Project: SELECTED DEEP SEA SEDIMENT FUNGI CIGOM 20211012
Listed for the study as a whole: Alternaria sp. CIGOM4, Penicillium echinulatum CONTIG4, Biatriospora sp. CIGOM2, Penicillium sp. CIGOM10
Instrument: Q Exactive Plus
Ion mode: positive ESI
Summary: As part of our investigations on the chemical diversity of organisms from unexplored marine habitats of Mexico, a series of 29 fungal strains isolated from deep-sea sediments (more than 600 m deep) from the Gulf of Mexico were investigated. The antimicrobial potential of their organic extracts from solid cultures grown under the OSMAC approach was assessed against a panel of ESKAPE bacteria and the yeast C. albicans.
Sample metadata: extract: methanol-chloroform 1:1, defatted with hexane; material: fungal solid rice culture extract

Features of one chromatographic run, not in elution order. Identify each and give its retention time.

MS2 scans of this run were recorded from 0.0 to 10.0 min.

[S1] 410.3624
strong (>30%): 86.0969 [C5H12N+] 146.1174 [C7H16NO2+]
medium (5-30%): 128.1070 147.1210
weak (<5%): 57.0707 69.0705 71.0863 72.0451 81.0705 [C6H9+] 83.0861 [C6H11+] 87.1002 95.0859 [C7H11+] 97.1014 [C7H13+] 104.1074 109.1013 [C8H13+] 121.1011 [C9H13+] 123.1168 [C9H15+] 124.0393 129.1103 135.1168 [C10H15+] 149.1324 [C11H17+] 155.1435
Result: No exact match. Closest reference: FA 18:1 amide of leucine ([M+H]+ 396.3472), shifted by +14.0157 (+CH2). Formula C25H47NO3, [M+H]+. Reads as one more CH2 (methylated form or homolog). Treat the relationship as a lead only. Retention 8.7 min.

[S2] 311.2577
strong (>30%): 67.0549 [C5H7+] 81.0704 [C6H9+] 95.0859 [C7H11+] 109.1014 [C8H13+] 123.1169 [C9H15+] 169.1221 [C10H17O2+] 279.2314 [C18H31O2+ (loss of CH4O)]
medium (5-30%): 57.0707 [C4H9+] 69.0705 [C5H9+] 83.0861 [C6H11+] 85.1018 [C6H13+] 91.0547 [C7H7+] 93.0703 [C7H9+] 97.1015 [C7H13+] 107.0857 [C8H11+] 113.0963 [C7H13O+] 121.1014 [C9H13+] 125.0961 [C8H13O+] 127.1118 [C8H15O+] 135.1167 [C10H15+] 137.1324 [C10H17+] 147.1168 [C11H15+]
Result: The ion is C19H35O3+. Confidence 1.00. Retention 7.6 min.

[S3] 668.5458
strong (>30%): 67.0549 [C5H7+] 69.0706 [C5H9+] 71.0862 [C5H11+] 81.0705 [C6H9+] 83.0860 [C6H11+] 93.0703 [C7H9+] 95.0859 [C7H11+] 107.0857 [C8H11+] 109.1014 [C8H13+] 121.1012 [C9H13+] 123.1170 [C9H15+] 135.1167 [C10H15+] 149.1321 [C11H17+] 153.1273 [C10H17O+] 183.1378 [C11H19O2+] 279.2315 [C18H31O2+] 337.2730 359.0276
medium (5-30%): 57.0707 [C4H9+] 97.1016 [C7H13+] 99.0808 [C6H11O+] 353.2678
Result: The ion is C39H74NO7+. Confidence 0.99. Retention 9.1 min.

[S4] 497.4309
strong (>30%): 86.0969 [C5H12N+] 146.1174 [C7H16NO2+]
weak (<5%): 69.0705 71.0862 72.0813 83.0860 87.1002 147.1203 181.1220 324.3247
Result: The ion is C29H57N2O4+. Confidence 0.99. Retention 8.8 min.

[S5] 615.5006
strong (>30%): 71.0862 [C5H11+] 105.0008 [C3H5O2S+]
medium (5-30%): 57.0707 [C4H9+] 69.0706 [C5H9+] 73.0291 [C3H5O2+] 85.1017 [C6H13+] 97.1015 [C7H13+] 123.0111 [C3H7O3S+]
weak (<5%): 55.0187 58.9958 72.0894 77.0062 [C2H5OS+] 83.0861 [C6H11+] 86.1049 89.0061 99.1172 106.0044 106.9965 107.0165 111.1170 [C8H15+] 113.1328 159.0111
Result: The ion is C36H71O5S+. Confidence 0.92. Retention 9.7 min.

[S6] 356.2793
strong (>30%): 57.0707 [C4H9+] 104.0345 [C3H6NO3+] 146.1174 [C7H16NO2+]
medium (5-30%): 85.0654 [C5H9O+] 86.0241 [C3H4NO2+] 128.1071 [C7H14NO+]
weak (<5%): 58.0741 69.0706 71.0862 72.0452 81.0703 85.1016 86.0970 95.0861 105.0378 109.1013 137.0598 147.1209 155.0698 170.0812 173.0807 281.1480
Result: The ion is C20H38NO4+. Confidence 0.90. Retention 7.9 min.

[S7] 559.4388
strong (>30%): 71.0862 [C5H11+] 105.0007 [C3H5O2S+]
medium (5-30%): 57.0707 [C4H9+] 69.0706 [C5H9+] 73.0291 [C3H5O2+] 83.0861 [C6H11+] 85.1017 [C6H13+] 97.1015 [C7H13+] 215.1271 283.2628 [C18H35O2+]
weak (<5%): 55.0186 67.0550 77.0062 81.0705 89.0600 95.0860 99.1172 106.0045 106.9966 111.1169 [C8H15+] 123.0110 [C3H7O3S+] 125.0961
Result: The ion is C32H63O5S+. Likely class: Carboxylic acids and derivatives. Confidence 0.93. Retention 8.4 min.

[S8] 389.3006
strong (>30%): 158.0810 [C7H12NO3+]
medium (5-30%): 57.0707 [C4H9+] 69.0705 [C5H9+] 71.0862 [C5H11+] 85.1017 [C6H13+] 90.0190 [C2H4NO3+] 91.0546 [C7H7+] 103.0392 [C4H7O3+] 105.0702 [C8H9+] 159.0841 296.3304
weak (<5%): 58.0659 71.0500 81.0704 83.0857 89.0601 95.0859 [C7H11+] 109.1011 121.0497 [C4H9O4+] 149.0238 [C8H5O3+] 186.0759 204.0861
Result: The ion is C20H41N2O5+. Another ion of the same compound would help confirm this. Confidence 0.96. Retention 7.6 min.

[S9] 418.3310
strong (>30%): 105.0702 [C8H9+]
medium (5-30%): 71.0862 [C5H11+] 81.0705 [C6H9+] 106.0734 121.0319 151.0000 234.0735 418.3288 [C26H44NO3+ precursor]
weak (<5%): 67.0550 69.0706 83.0860 95.0860 [C7H11+] 99.0808 [C6H11O+] 107.0105 109.1014 121.1012 123.1172 135.1166 153.1272 171.1377 279.2319 319.1877
Result: The ion is C26H44NO3+. Confidence 0.97. Retention 8.4 min.

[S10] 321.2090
strong (>30%): 102.9852 [C3H3O2S+] 120.9955 [C3H5O3S+] 135.0110 [C4H7O3S+] 154.0497
medium (5-30%): 55.0187 [C3H3O+] 57.0707 [C4H9+] 69.0705 [C5H9+] 71.0863 [C5H11+] 81.0704 [C6H9+] 85.1017 [C6H13+] 95.0860 [C7H11+] 151.1117 [C10H15O+] 198.1123 210.1121 277.2158
weak (<5%): 67.0549 [C5H7+] 83.0860 97.1016 [C7H13+] 103.9889 107.0858 [C8H11+] 136.0146 153.0909
Result: C16H33O4S+; most likely C16H32O4S as [M+H]+. No structure assigned. Confidence 0.94. Retention 7.7 min.
Candidates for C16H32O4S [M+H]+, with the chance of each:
  CCCCCCCCCCCCS(=O)(=O)CCC(=O)OC (in silico) (0.14)
  not listed (0.86)

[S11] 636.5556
strong (>30%): 67.0550 [C5H7+] 69.0706 [C5H9+] 81.0704 [C6H9+] 83.0861 [C6H11+] 95.0859 [C7H11+] 97.1015 [C7H13+] 109.1015 [C8H13+] 121.1013 [C9H13+] 123.1169 [C9H15+] 135.1169 [C10H15+] 279.2315 [C18H31O2+] 337.2729 339.2889 601.5185 [C39H69O4+ (loss of H2O + NH3)]
medium (5-30%): 71.0862 [C5H11+] 89.0601 93.0702 [C7H9+] 107.0859 [C8H11+] 137.1324 [C10H17+] 149.1324 [C11H17+] 263.2365 [C18H31O+] 602.5210
Result: Fragments are those of a diacylglycerol. Mass fits DG 18:1_18:2, C39H70O5, as [M+NH4]+. Retention 8.8 min.

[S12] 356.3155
strong (>30%): 128.1070 [C7H14NO+] 146.1174 [C7H16NO2+]
medium (5-30%): 72.0450 [C3H6NO+] 86.0970 [C5H12N+] 147.1210
weak (<5%): 57.0707 60.0453 69.0704 95.0859 104.1073 109.1014 129.1105
Result: C21H42NO3+; most likely C21H41NO3 as [M+H]+. No structure assigned. Confidence 0.99. Retention 7.9 min.
Candidates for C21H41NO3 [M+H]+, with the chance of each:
  CCCCCCCCCCCCCC(=O)OCCCCCNC(C)=O (in silico) (0.18)
  not listed (0.82)

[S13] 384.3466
strong (>30%): 128.1070 [C7H14NO+] 146.1174 [C7H16NO2+]
medium (5-30%): 69.0706 [C5H9+] 71.0862 [C5H11+] 72.0450 [C3H6NO+] 81.0704 [C6H9+] 86.0969 [C5H12N+] 95.0859 [C7H11+] 105.0702 [C8H9+] 109.1014 [C8H13+] 120.0810 [C8H10N+] 147.1208
weak (<5%): 57.0706 67.0550 [C5H7+] 83.0860 97.1015 [C7H13+] 121.1015 123.1167 125.0962 135.1165 137.1321 279.2304
Result: C23H46NO3+; most likely C23H45NO3 as [M+H]+. No structure assigned. Confidence 0.90. Retention 8.8 min.

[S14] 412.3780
strong (>30%): 128.1070 [C7H14NO+] 146.1174 [C7H16NO2+]
medium (5-30%): 72.0451 [C3H6NO+] 86.0969 [C5H12N+] 109.1014 [C8H13+] 147.1210
weak (<5%): 57.0707 60.0453 67.0550 69.0706 71.0862 81.0706 95.0858 97.0652 104.1072 109.0650 110.1046 129.1104
Result: C25H50NO3+; most likely C25H49NO3 as [M+H]+. No structure assigned. Confidence 0.94. Retention 9.1 min.

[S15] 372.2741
strong (>30%): 57.0707 [C4H9+] 158.0810 [C7H12NO3+]
medium (5-30%): 69.0706 [C5H9+] 71.0862 [C5H11+] 85.1017 [C6H13+] 90.0190 [C2H4NO3+] 105.0701 [C8H9+] 109.0319 159.0848
weak (<5%): 59.9064 71.0498 73.0475 81.0705 83.0860 86.0967 95.0861 99.0807 112.0760 121.1012 135.1166 149.1326 315.1341
Result: C20H38NO5+; most likely C20H37NO5 as [M+H]+. No structure assigned. Confidence 0.98. Retention 7.6 min.

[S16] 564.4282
strong (>30%): 120.9955 [C3H5O3S+]
medium (5-30%): 57.0707 [C4H9+] 71.0862 [C5H11+] 85.1017 [C6H13+] 102.9851 [C3H3O2S+] 193.0163
weak (<5%): 55.0187 69.0706 73.0291 83.0862 97.1016 [C7H13+] 99.1173 105.0008 [C3H5O2S+] 111.1169 [C8H15+] 121.9994 122.9915 194.0199 211.0265
Result: C30H62NO6S+; most likely C30H58O6S as [M+NH4]+. No structure assigned. Confidence 0.96. Retention 10.0 min.
Candidates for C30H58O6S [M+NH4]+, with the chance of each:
  Propanoic acid, 3,3'-sulfonylbis-, didodecyl ester, CCCCCCCCCCCCOC(=O)CCS(=O)(=O)CCC(=O)OCCCCCCCCCCCC (0.17)
  CCCCCCCCCCC(C)OC(=O)CCS(=O)(=O)CCC(=O)OC(C)CCCCCCCCCC (in silico) (0.03)
  not listed (0.80)

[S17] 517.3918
strong (>30%): 105.0007 [C3H5O2S+]
medium (5-30%): 57.0707 [C4H9+] 71.0862 [C5H11+] 73.0290 [C3H5O2+] 85.1017 [C6H13+] 97.1015 [C7H13+] 123.0110 [C3H7O3S+]
weak (<5%): 55.0187 55.0550 58.0740 69.0706 [C5H9+] 77.0061 83.0861 [C6H11+] 89.0061 99.1171 106.0047 106.9966 111.1170 113.1325 159.0110 177.0216
Result: The ion is C29H57O5S+. Confidence 0.96. Retention 9.5 min.

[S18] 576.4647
strong (>30%): 105.0008 [C3H5O2S+]
medium (5-30%): 57.0707 [C4H9+] 69.0706 [C5H9+] 71.0862 [C5H11+] 73.0291 [C3H5O2+] 85.1017 [C6H13+] 97.1015 [C7H13+] 111.1170 [C8H15+] 123.0111 [C3H7O3S+]
weak (<5%): 55.0186 77.0061 83.0861 [C6H11+] 89.0060 99.1171 106.0048 106.9966 113.1328 127.1486 177.0213 273.1884 345.2090 346.2111
Result: C32H66NO5S+; most likely C32H62O5S as [M+NH4]+. No structure assigned. Likely class: Carboxylic acids and derivatives. Confidence 0.91. Retention 10.0 min.
Candidates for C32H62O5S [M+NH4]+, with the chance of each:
  CCCCCCCCCCCCCCOC(=O)CCS(=O)CCC(=O)OCCCCCCCCCCCC (in silico) (0.20)
  not listed (0.80)

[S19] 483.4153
strong (>30%): 72.0814 [C4H10N+] 86.0969 [C5H12N+] 146.1173 [C7H16NO2+]
medium (5-30%): 132.1019 [C6H14NO2+]
weak (<5%): 55.0550 57.0707 69.0706 70.0658 [C4H8N+] 71.0862 73.0846 74.0970 81.0702 87.1002 89.0601 95.0859 109.1014 130.0861 133.1048 147.1212 310.3096 324.3259 364.2820
Result: The ion is C28H55N2O4+. Confidence 0.99. Retention 8.6 min.
